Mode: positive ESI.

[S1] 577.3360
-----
mz: 101.0710, int: 100 "C4H9N2O+";
mz: 86.0965, int: 97 "C5H12N+";
mz: 70.0654, int: 63 "C4H8N+";
mz: 313.1861, int: 46 "C14H25N4O4+";
mz: 72.0810, int: 40 "C4H10N+";
mz: 120.0810, int: 32 "C8H10N+";
mz: 84.0445, int: 29 "C4H6NO+";
mz: 287.0544, int: 25 "C15H11O6+";
mz: 185.1286, int: 20 "C9H17N2O2+";
mz: 136.0760, int: 20 "C8H10NO+";
mz: 166.0887, int: 19;
mz: 157.1336, int: 17 "C8H17N2O+";
mz: 200.1063, int: 16 "C13H14NO+";
mz: 200.1427, int: 15 "C14H18N+"
-----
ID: C28H45N6O7+; most likely C28H44N6O7 as [M+H]+. No structure assigned. Confidence 0.96. Eluted at 154 s.
Chance of each structure for C28H44N6O7 [M+H]+: CCC(C)C(N)C(=O)NC(C)C(=O)NC(CCC(N)=O)C(=O)NC(C(=O)NC(Cc1ccccc1)C(=O)O)C(C)C (in silico), p=0.20; not listed, p=0.80

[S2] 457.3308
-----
mz: 149.0962, int: 100 "C10H13O+";
mz: 165.0911, int: 48;
mz: 95.0855, int: 39 "C7H11+";
mz: 109.1013, int: 32 "C8H13+";
mz: 81.0700, int: 29 "C6H9+";
mz: 119.0857, int: 25 "C9H11+";
mz: 179.0703, int: 24;
mz: 121.1014, int: 22;
mz: 107.0857, int: 20 "C8H11+";
mz: 123.1168, int: 20 "C9H15+";
mz: 133.1031, int: 19;
mz: 135.1172, int: 17 "C10H15+";
mz: 161.1324, int: 17 "C12H17+";
mz: 411.3276, int: 16 "C28H43O2+"
-----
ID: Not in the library, but it fragments like a known compound (CC1(C(=O)O)CCC2(C)CCC3(C)C(=C2C1)CC(=O)C1C2(C)CCC(=O)C(C)(C)C2CCC13C) offset by -12.0000 = -C. Likely C29H44O4, observed as [M+H]+. The link is tentative. Eluted at 313 s.

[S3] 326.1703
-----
mz: 280.1648, int: 100 "C14H22N3O3+";
mz: 326.1704, int: 79 "C15H24N3O5+ (precursor)";
mz: 86.0965, int: 25 "C5H12N+";
mz: 281.1696, int: 17;
mz: 70.0654, int: 16 "C4H8N+";
mz: 110.0713, int: 15 "C5H8N3+";
mz: 116.0706, int: 15 "C5H10NO2+";
mz: 72.0810, int: 12 "C4H10N+";
mz: 185.1649, int: 9 "C10H21N2O+";
mz: 120.0809, int: 8 "C8H10N+";
mz: 84.0808, int: 8 "C5H10N+";
mz: 136.0760, int: 8 "C8H10NO+";
mz: 262.1546, int: 7 "C14H20N3O2+";
mz: 129.1023, int: 6 "C6H13N2O+"
-----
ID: C15H24N3O5+; most likely C15H23N3O5 as [M+H]+. No structure assigned. Confidence 0.83. Eluted at 106 s.

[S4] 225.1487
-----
mz: 123.1169, int: 100 "C9H15+";
mz: 81.0700, int: 36 "C6H9+";
mz: 151.1118, int: 18 "C10H15O+";
mz: 124.1203, int: 12;
mz: 67.0546, int: 7 "C5H7+";
mz: 95.0857, int: 5 "C7H11+";
mz: 167.0706, int: 5 "C9H11O3+";
mz: 93.0698, int: 4 "C7H9+";
mz: 109.1024, int: 3;
mz: 57.0343, int: 3;
mz: 82.0740, int: 3
-----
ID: The ion is C13H21O3+. Confidence 0.99. Eluted at 224 s.

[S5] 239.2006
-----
mz: 109.1013, int: 100 "C8H13+";
mz: 69.0702, int: 96 "C5H9+";
mz: 123.1170, int: 88 "C9H15+";
mz: 83.0857, int: 84 "C6H11+";
mz: 95.0855, int: 77 "C7H11+";
mz: 97.1013, int: 77 "C7H13+";
mz: 203.1796, int: 76 "C15H23+";
mz: 221.1901, int: 62 "C15H25O+";
mz: 57.0704, int: 59 "C4H9+";
mz: 179.1797, int: 57 "C13H23+";
mz: 81.0700, int: 50 "C6H9+";
mz: 111.1171, int: 43 "C8H15+";
mz: 147.1172, int: 38;
mz: 239.2003, int: 37 "C15H27O2+ (precursor)"
-----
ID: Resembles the [M+H-H2O]+ spectrum of 16-hydroxypalmitic acid (O=C(O)CCCCCCCCCCCCCCCO, m/z 255.2319); the precursor differs by -CH4. That gives C15H27O2+. The formula is firmer than the structure. Eluted at 325 s.

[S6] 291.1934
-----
mz: 81.0700, int: 100 "C6H9+";
mz: 95.0855, int: 93 "C7H11+";
mz: 177.1275, int: 92;
mz: 275.1998, int: 84;
mz: 71.0858, int: 81 "C5H11+";
mz: 93.0699, int: 76 "C7H9+";
mz: 151.1138, int: 75;
mz: 109.1013, int: 66 "C8H13+";
mz: 69.0702, int: 64 "C5H9+";
mz: 121.1013, int: 62;
mz: 107.0856, int: 62 "C8H11+";
mz: 67.0546, int: 55 "C5H7+";
mz: 125.0962, int: 52 "C8H13O+";
mz: 99.0805, int: 51 "C6H11O+"
-----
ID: Level 3: related to FA 18:3;O, with -H4 (-4.0313 Da). Formula C18H26O3, [M+H]+. Most simply four fewer hydrogens (two more double bonds or rings), position undetermined. Treat the relationship as a lead only. Eluted at 313 s.

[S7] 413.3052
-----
mz: 395.2945, int: 100 "C27H39O2+";
mz: 159.1168, int: 54 "C12H15+";
mz: 95.0855, int: 45 "C7H11+";
mz: 377.2837, int: 44 "C27H37O+";
mz: 161.1323, int: 44 "C12H17+";
mz: 396.2978, int: 37;
mz: 147.1169, int: 33 "C11H15+";
mz: 119.0856, int: 30 "C9H11+";
mz: 121.1012, int: 29;
mz: 81.0700, int: 28;
mz: 109.1012, int: 28 "C8H13+";
mz: 145.1013, int: 27 "C11H13+";
mz: 173.1325, int: 27 "C13H17+";
mz: 107.0855, int: 26 "C8H11+"
-----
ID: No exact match. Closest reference: a known compound, CC(C=CC(=O)O)C1CCC2C3CCC4CC(O)CCC4(C)C3CC(O)C12C ([M+H-2H2O]+ 355.2632), shifted by +58.0419 (+C3H6O). That gives C27H41O3+. Treat the relationship as a lead only. Eluted at 284 s.

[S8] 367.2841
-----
mz: 349.2736, int: 100 "C22H37O3+";
mz: 331.2626, int: 45 "C22H35O2+";
mz: 179.1431, int: 38 "C12H19O+";
mz: 350.2769, int: 32;
mz: 95.0855, int: 18 "C7H11+";
mz: 106.0652, int: 18;
mz: 99.0805, int: 17 "C6H11O+";
mz: 71.0858, int: 17 "C5H11+";
mz: 303.2672, int: 17 "C21H35O+";
mz: 293.2105, int: 16 "C18H29O3+";
mz: 81.0700, int: 16 "C6H9+";
mz: 123.0805, int: 15 "C8H11O+";
mz: 133.1013, int: 14 "C10H13+";
mz: 332.2660, int: 13
-----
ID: C22H39O4+; most likely C22H38O4 as [M+H]+. No structure assigned. Confidence 0.91. Eluted at 315 s.

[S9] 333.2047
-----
mz: 333.2049, int: 100 "C20H29O4+ (precursor)";
mz: 287.1998, int: 60 "C19H27O2+";
mz: 315.1950, int: 54 "C20H27O3+";
mz: 109.1014, int: 43 "C8H13+";
mz: 95.0856, int: 41 "C7H11+";
mz: 81.0700, int: 40 "C6H9+";
mz: 269.1895, int: 40 "C19H25O+";
mz: 149.1327, int: 38 "C11H17+";
mz: 135.1171, int: 36 "C10H15+";
mz: 121.1014, int: 34;
mz: 99.0806, int: 31;
mz: 297.1833, int: 30 "C20H25O2+";
mz: 133.1031, int: 27;
mz: 119.0858, int: 26 "C9H11+"
-----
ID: Level 3: related to the [M+H-H2O]+ ion of 12,15-dihydroxy-7-methyl-8-oxabicyclo[11.3.0]hexadeca-2,10-dien-9-one, CC1CCCC=CC2CC(O)CC2C(O)C=CC(=O)O1, with +C4H6O (+70.0419 Da). That gives C20H29O4+. The scaffold is a hypothesis. Eluted at 278 s.

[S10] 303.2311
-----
mz: 165.0911, int: 100 "C10H13O2+";
mz: 95.0855, int: 96 "C7H11+";
mz: 81.0700, int: 81 "C6H9+";
mz: 109.1012, int: 74 "C8H13+";
mz: 149.0962, int: 61 "C10H13O+";
mz: 257.1895, int: 56 "C18H25O+";
mz: 180.1046, int: 56;
mz: 69.0701, int: 49 "C5H9+";
mz: 97.1012, int: 49 "C7H13+";
mz: 121.1028, int: 48;
mz: 67.0546, int: 45 "C5H7+";
mz: 83.0858, int: 44 "C6H11+";
mz: 131.0857, int: 41 "C10H11+";
mz: 105.0699, int: 38 "C8H9+"
-----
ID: The ion is C20H31O2+. Confidence 0.99. Eluted at 292 s.

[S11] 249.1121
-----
mz: 249.1118, int: 100 "C14H17O4+ (precursor)";
mz: 159.0804, int: 23 "C11H11O+";
mz: 187.0756, int: 20 "C12H11O2+";
mz: 131.0858, int: 13 "C10H11+";
mz: 189.0912, int: 10 "C12H13O2+";
mz: 204.0785, int: 10 "C12H12O3+•";
mz: 231.1012, int: 8 "C14H15O3+";
mz: 161.0961, int: 7 "C11H13O+";
mz: 129.0701, int: 7 "C10H9+";
mz: 157.0669, int: 6;
mz: 86.0966, int: 6;
mz: 171.0805, int: 5 "C12H11O+";
mz: 221.1208, int: 4;
mz: 110.0715, int: 4
-----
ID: Best formula C14H16O4 as [M+H]+; not identified further. Eluted at 155 s.

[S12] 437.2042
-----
mz: 70.0654, int: 100 "C4H8N+";
mz: 279.1333, int: 74 "C14H19N2O4+";
mz: 143.0816, int: 23 "C6H11N2O2+";
mz: 72.0810, int: 22 "C4H10N+";
mz: 219.0797, int: 18 "C16H11O+";
mz: 191.0849, int: 18 "C15H11+";
mz: 280.1369, int: 13;
mz: 219.1339, int: 11 "C9H19N2O4+";
mz: 86.0964, int: 7 "C5H12N+";
mz: 71.0693, int: 5;
mz: 131.0814, int: 5 "C5H11N2O2+";
mz: 120.0822, int: 4;
mz: 201.1261, int: 4;
mz: 279.1049, int: 4
-----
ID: C20H29N4O7+; most likely C20H28N4O7 as [M+H]+. No structure assigned. Likely class: Polypeptides. Confidence 0.91. Eluted at 65 s.
Chance of each structure for C20H28N4O7 [M+H]+: CC(NC(=O)C(N)CO)C(=O)N1CCCC1C(=O)NC(Cc1ccc(O)cc1)C(=O)O (in silico), p=0.12; CC(N)C(=O)NC(CO)C(=O)N1CCCC1C(=O)NC(Cc1ccc(O)cc1)C(=O)O (in silico), p=0.04; not listed, p=0.84

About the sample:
Organism: Mus musculus
MS platform: Q-Exactive
Preparation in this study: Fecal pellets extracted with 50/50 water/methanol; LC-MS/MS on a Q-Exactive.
Sample: dose: 4 weeks; setting: On counter; genotype: LDLR knockout; medium: high-fat diet; extract: 50/50 water/methanol; treatment: room air control; material: feces; cage: 12; latitude and longitude as deposited: 32.84 N, 117.26 W; time: collection 4
Project: Mouse Fecal Metabolites
Tags: Mouse, Fecal, Feces
MassIVE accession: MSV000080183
